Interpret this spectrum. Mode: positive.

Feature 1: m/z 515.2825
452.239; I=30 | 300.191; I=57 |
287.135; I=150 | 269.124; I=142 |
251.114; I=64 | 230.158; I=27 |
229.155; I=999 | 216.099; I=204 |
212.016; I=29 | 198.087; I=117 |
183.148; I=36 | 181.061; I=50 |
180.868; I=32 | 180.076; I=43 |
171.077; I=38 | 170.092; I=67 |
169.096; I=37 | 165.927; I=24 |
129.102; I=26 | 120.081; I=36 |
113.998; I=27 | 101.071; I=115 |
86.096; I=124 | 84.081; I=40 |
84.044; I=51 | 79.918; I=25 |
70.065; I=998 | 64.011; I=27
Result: Ion C22H39N6O8+, likely [M+H]+ of C22H38N6O8; structure open. Likely class: Polypeptides. (p = 0.98). RT = 2.0 min.
Annotated peaks: 300.191 C14H26N3O4+; 287.135 C11H19N4O5+; 229.155 C11H21N2O3+; 216.099 C8H14N3O4+; 198.087 C8H12N3O3+; 181.061 C8H9N2O3+; 180.076 C8H10N3O2+; 170.092 C7H12N3O2+; 101.071 C4H9N2O+; 86.096 C5H12N+; 84.044 C4H6NO+; 70.065 C4H8N+

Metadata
Study organism: Homo sapiens
Instrument: Q Exactive
Preparation in this study: Thermo Q Exactive, C18 reversed-phase UHPLC, positive polarity data-dependent LC-MS/MS.
Sample metadata: product: Abbott Total Comfort; material: baby formula; method: C18 RP-UHPLC, positive mode, Q Exactive
Title: FOOD Project - Baby Formula
